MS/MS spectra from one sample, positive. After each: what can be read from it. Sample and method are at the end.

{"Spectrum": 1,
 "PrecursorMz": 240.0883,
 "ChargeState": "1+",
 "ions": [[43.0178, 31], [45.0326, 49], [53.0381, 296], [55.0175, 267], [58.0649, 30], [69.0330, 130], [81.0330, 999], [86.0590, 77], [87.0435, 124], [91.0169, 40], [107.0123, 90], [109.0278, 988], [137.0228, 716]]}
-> Main product ions: 137.0228 C7H5O3+, 109.0278 C6H5O2+, 81.0330 C5H5O+, 69.0330 C4H5O+, 55.0175 C3H3O+, 53.0381 C4H5+. Ion formula C11H14NO5+; adduct and structure open. It comes off at 120 s.

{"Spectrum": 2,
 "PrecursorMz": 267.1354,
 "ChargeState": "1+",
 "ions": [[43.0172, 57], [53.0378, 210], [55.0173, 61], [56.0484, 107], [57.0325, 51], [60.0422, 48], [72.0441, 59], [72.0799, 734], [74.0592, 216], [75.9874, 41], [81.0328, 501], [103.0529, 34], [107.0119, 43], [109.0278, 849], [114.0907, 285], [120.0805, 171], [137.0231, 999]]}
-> C13H19N2O4+; most likely C13H18N2O4 as [M+H]+. No structure assigned. Likely class: Benzene and substituted derivatives. It comes off at 126 s.
Candidates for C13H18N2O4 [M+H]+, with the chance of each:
  CC(=O)NCCCCNC(=O)c1cccc(O)c1O (in silico) (0.19)
  other (0.81)

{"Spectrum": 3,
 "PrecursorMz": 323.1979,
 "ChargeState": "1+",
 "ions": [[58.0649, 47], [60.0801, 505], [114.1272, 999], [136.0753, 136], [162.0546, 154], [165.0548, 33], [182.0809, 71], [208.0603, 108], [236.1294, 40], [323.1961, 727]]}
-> Fragments: 162.0546 C9H8NO2+, 136.0753 C8H10NO+, 114.1272 C7H16N+, 60.0801 C3H10N+. Ion formula C17H27N2O4+; adduct and structure open. Likely class: Carboxylic acids and derivatives. It comes off at 128 s.

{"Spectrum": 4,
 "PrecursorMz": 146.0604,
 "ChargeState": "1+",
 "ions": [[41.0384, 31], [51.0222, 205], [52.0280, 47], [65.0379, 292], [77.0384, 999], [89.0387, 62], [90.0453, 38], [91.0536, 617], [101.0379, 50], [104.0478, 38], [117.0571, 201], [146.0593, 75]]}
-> Ion formula C9H8NO+; adduct and structure open. Likely class: Quinolines and derivatives. Possibly formed in the source. It comes off at 129 s.

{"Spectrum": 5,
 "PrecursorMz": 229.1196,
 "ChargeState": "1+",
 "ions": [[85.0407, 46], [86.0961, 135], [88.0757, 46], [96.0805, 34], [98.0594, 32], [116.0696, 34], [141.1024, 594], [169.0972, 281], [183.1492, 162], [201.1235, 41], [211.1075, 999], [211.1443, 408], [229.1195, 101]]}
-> Fragments: 211.1075 C10H15N2O3+, 201.1235 C9H17N2O3+, 169.0972 C8H13N2O2+, 141.1024 C7H13N2O+, 88.0757 C4H10NO+, 86.0961 C5H12N+. C10H17N2O4+; most likely C10H16N2O4 as [M+H]+. No structure assigned. Likely class: Carboxylic acids and derivatives. It comes off at 129 s.
Candidates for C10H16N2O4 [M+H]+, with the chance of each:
  CC(C)CC1NC(=O)C(CC(=O)O)NC1=O (0.20)
  2-(5-butan-2-yl-3,6-dioxopiperazin-2-yl)acetic acid, CCC(C)C1NC(=O)C(CC(=O)O)NC1=O (in silico) (0.04)
  other (0.76)

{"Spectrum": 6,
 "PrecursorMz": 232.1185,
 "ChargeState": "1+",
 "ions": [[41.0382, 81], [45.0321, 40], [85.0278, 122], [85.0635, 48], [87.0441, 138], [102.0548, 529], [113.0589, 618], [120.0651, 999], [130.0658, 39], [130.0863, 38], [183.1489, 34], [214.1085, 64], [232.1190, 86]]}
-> Fragment formulas: 120.0651 C4H10NO3+, 113.0589 C6H9O2+, 102.0548 C4H8NO2+, 87.0441 C4H7O2+. C10H18NO5+; most likely C10H17NO5 as [M+H]+. No structure assigned. It comes off at 133 s.
Candidates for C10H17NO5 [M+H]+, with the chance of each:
  CC(=CC(=O)N(O)CCCC(=O)O)CCO (in silico) (0.21)
  other (0.79)

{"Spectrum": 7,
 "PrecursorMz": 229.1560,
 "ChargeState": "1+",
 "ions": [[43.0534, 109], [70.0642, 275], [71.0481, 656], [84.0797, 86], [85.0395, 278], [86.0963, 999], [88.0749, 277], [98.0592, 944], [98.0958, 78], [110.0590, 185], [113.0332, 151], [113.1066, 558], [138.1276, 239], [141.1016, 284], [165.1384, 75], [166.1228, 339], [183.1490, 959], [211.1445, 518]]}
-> Fragments: 183.1490 C10H19N2O+, 98.0592 C5H8NO+, 86.0963 C5H12N+, 71.0481 C4H7O+. C11H21N2O3+; most likely C11H20N2O3 as [M+H]+. No structure assigned. It comes off at 133 s.
Candidates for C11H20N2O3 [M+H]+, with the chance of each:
  CC(C)CC1NC(=O)C(CCCO)NC1=O (in silico) (0.12)
  5S-hydroxynorvaline-S-Ile, CCC(C)C1NC(=O)C(CCCO)NC1=O (0.07)
  other (0.81)

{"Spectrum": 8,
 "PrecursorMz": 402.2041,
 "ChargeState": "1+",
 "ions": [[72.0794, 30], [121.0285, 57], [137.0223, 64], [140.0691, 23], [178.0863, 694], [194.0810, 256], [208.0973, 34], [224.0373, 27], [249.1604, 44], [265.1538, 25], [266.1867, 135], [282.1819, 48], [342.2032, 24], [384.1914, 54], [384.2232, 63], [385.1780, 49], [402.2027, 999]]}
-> Fragments: 266.1867 C14H24N3O2+, 194.0810 C10H12NO3+, 178.0863 C10H12NO2+. Best ion formula, uncertain: C21H28N3O5+. Likely class: Benzene and substituted derivatives. It comes off at 136 s.

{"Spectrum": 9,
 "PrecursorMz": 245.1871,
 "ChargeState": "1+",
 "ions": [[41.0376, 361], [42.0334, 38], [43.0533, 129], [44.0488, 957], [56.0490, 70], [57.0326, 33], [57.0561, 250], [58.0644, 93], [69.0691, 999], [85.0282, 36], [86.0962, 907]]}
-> Assigned ions: 69.0691 C5H9+, 44.0488 C2H6N+. C12H25N2O3+; most likely C12H24N2O3 as [M+H]+. No structure assigned. Likely class: Carboxylic acids and derivatives. It comes off at 145 s.

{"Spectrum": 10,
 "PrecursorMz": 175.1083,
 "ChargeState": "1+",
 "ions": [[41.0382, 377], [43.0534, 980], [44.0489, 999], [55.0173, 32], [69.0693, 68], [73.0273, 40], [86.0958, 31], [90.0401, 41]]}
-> Fragment formulas: 44.0489 C2H6N+, 43.0534 C3H7+, 41.0382 C3H5+. C7H15N2O3+; most likely C7H14N2O3 as [M+H]+. No structure assigned. Likely class: Carboxylic acids and derivatives. It comes off at 150 s.
Candidates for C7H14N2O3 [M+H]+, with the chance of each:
  CC(C)CC(NC(N)=O)C(=O)O (0.12)
  carbamoyl (2S)-2-amino-4-methylpentanoate, CC(C)CC(N)C(=O)OC(N)=O (0.06)
  other (0.82)

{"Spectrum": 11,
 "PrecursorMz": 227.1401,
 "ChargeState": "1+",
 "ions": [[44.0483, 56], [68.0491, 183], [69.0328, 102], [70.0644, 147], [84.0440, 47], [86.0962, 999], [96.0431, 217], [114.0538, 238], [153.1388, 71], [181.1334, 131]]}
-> C11H19N2O3+; most likely C11H18N2O3 as [M+H]+. No structure assigned. Likely class: Carboxylic acids and derivatives. It comes off at 160 s.
Candidates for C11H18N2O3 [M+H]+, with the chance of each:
  CC(C)CC1NC(=O)C2C(O)CCN2C1=O (0.06)
  CCC(C)C1NC(=O)C2C(O)CCN2C1=O (0.06)
  CC(C)CC1N=C(O)C2CCC(O)N2C1=O (0.05)
  Staphyloamide A, CCC(C)C1NC(=O)C2(O)CCCN2C1=O (0.04)
  other (0.79)

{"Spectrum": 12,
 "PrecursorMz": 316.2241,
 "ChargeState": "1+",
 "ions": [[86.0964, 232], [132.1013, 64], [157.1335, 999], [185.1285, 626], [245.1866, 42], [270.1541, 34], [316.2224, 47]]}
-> Assigned ions: 245.1866 C12H25N2O3+, 185.1285 C9H17N2O2+, 157.1335 C8H17N2O+, 132.1013 C6H14NO2+, 86.0964 C5H12N+. C15H30N3O4+; most likely C15H29N3O4 as [M+H]+. No structure assigned. It comes off at 163 s.
Candidates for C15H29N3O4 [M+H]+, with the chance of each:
  Ala-Ile-Ile, CCC(C)C(NC(=O)C(NC(=O)C(C)N)C(C)CC)C(=O)O (0.08)
  Ala-Ile-Leu, CCC(C)C(NC(=O)C(C)N)C(=O)NC(CC(C)C)C(=O)O (0.06)
  Ala-Leu-Ile, CCC(C)C(NC(=O)C(CC(C)C)NC(=O)C(C)N)C(=O)O (0.05)
  Ala-Leu-Leu, CC(C)CC(NC(=O)C(CC(C)C)NC(=O)C(C)N)C(=O)O (0.03)
  other (0.78)

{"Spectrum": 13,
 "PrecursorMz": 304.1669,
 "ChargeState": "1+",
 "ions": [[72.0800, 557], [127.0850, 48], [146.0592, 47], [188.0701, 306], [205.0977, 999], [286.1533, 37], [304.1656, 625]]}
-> Fragments: 205.0977 C11H13N2O2+, 188.0701 C11H10NO2+, 146.0592 C9H8NO+, 72.0800 C4H10N+. Tentative: Val-trp (C16H21N3O3, [M+H]+), CC(C)C(N)C(=O)NC(Cc1c[nH]c2ccccc12)C(=O)O, or a close isomer. Belongs to Carboxylic acids and derivatives. It comes off at 163 s.

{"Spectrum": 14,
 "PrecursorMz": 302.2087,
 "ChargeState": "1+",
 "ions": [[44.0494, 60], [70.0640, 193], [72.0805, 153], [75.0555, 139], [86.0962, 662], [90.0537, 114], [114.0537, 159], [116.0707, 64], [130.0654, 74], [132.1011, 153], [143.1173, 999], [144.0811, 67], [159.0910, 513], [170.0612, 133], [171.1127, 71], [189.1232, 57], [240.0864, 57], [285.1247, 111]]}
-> Assigned ions: 159.0910 C10H11N2+, 143.1173 C7H15N2O+, 114.0537 C5H8NO2+, 86.0962 C5H12N+, 72.0805 C4H10N+, 70.0640 C4H8N+. C14H28N3O4+; most likely C14H27N3O4 as [M+H]+. No structure assigned. It comes off at 165 s.
Candidates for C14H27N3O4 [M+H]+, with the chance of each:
  CC(C)CC(N)C(=O)NCC(=O)NC(CC(C)C)C(=O)O (0.13)
  Leu-Gly-Ile, CCC(C)C(NC(=O)CNC(=O)C(N)CC(C)C)C(=O)O (0.08)
  Ile-Gly-Leu, CCC(C)C(N)C(=O)NCC(=O)NC(CC(C)C)C(=O)O (0.07)
  Ile-Gly-Ile, CCC(C)C(N)C(=O)NCC(=O)NC(C(=O)O)C(C)CC (0.05)
  other (0.67)

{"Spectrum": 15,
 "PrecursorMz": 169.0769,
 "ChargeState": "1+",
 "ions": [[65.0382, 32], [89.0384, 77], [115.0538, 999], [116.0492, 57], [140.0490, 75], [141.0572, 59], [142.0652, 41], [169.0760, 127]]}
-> [M+H]+ of Norharman (C11H8N2); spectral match. [nH]1c2ccccc2c2ccncc12. Belongs to Organoheterocyclic compounds / Indoles and derivatives. It comes off at 171 s.

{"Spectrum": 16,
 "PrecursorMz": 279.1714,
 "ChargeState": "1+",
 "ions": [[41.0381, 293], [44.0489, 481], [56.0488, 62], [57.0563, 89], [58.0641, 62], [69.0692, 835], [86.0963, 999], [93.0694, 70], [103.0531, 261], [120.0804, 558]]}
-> Fragments: 120.0804 C8H10N+, 103.0531 C8H7+, 86.0963 C5H12N+, 69.0692 C5H9+, 44.0489 C2H6N+, 41.0381 C3H5+. [M+H]+ of C15H22N2O3: H-Ile-Phe, CCC(C)C(N)C(=O)NC(Cc1ccccc1)C(=O)O, or an isomer much like it. Likely class: Carboxylic acids and derivatives. It comes off at 171 s.
Candidates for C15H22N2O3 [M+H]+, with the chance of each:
  H-Ile-Phe, CCC(C)C(N)C(=O)NC(Cc1ccccc1)C(=O)O (0.97)
  other (0.03)

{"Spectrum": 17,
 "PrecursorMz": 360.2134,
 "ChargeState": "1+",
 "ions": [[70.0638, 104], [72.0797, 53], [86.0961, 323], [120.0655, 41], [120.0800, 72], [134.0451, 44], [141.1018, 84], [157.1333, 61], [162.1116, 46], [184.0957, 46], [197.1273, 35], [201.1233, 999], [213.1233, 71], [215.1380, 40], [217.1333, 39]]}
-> C16H30N3O6+; most likely C16H29N3O6 as [M+H]+. No structure assigned. It comes off at 173 s.

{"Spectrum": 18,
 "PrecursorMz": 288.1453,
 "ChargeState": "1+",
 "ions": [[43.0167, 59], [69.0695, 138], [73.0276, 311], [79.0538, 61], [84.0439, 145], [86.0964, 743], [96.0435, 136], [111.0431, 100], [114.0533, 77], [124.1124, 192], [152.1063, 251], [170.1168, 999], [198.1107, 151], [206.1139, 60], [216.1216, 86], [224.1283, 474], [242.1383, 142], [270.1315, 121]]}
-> Fragment formulas: 224.1283 C12H18NO3+, 170.1168 C9H16NO2+, 86.0964 C5H12N+, 73.0276 C3H5O2+. C13H22NO6+; most likely C13H21NO6 as [M+H]+. No structure assigned. Likely class: Carboxylic acids and derivatives. It comes off at 176 s.

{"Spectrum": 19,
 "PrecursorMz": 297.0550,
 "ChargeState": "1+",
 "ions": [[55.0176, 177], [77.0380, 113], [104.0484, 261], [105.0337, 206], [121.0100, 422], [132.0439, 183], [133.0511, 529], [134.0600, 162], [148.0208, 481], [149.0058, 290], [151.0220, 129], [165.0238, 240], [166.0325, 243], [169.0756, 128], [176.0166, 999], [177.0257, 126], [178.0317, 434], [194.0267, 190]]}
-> Main product ions: 178.0317 C9H8NOS+, 176.0166 C9H6NOS+, 148.0208 C8H6NS+, 121.0100 C7H5S+. C12H13N2O5S+; most likely C12H12N2O5S as [M+H]+. No structure assigned. Likely class: Carboxylic acids and derivatives. It comes off at 188 s.
Candidates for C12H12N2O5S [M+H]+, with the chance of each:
  NC(Cc1cc(O)c2c(c1)SCC(C(=O)O)=N2)C(=O)O (0.07)
  O=C(O)CNC(=O)C(O)Cc1cc(O)c2ncsc2c1 (in silico) (0.04)
  O=CCNC(=O)OCCc1ccc(O)c2[nH]c(=O)sc12 (0.04)
  other (0.85)

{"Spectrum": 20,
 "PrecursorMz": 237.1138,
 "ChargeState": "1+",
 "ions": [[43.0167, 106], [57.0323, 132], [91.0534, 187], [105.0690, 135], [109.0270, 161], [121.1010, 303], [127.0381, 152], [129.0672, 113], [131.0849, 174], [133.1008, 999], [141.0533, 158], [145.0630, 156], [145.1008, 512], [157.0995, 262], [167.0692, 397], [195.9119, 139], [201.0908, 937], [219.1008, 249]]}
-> Peaks explained: 201.0908 C13H13O2+, 167.0692 C9H11O3+, 145.1008 C11H13+, 133.1008 C10H13+. C13H17O4+; most likely C13H16O4 as [M+H]+. No structure assigned. It comes off at 190 s.

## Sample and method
Listed for the study as a whole: Aspergillus parvulus, Aspergillus christenseniae, Talaromyces islandicus, Penicillium cf. griseofulvum
MS platform: 6545 Q-TOF LC/MS
Project: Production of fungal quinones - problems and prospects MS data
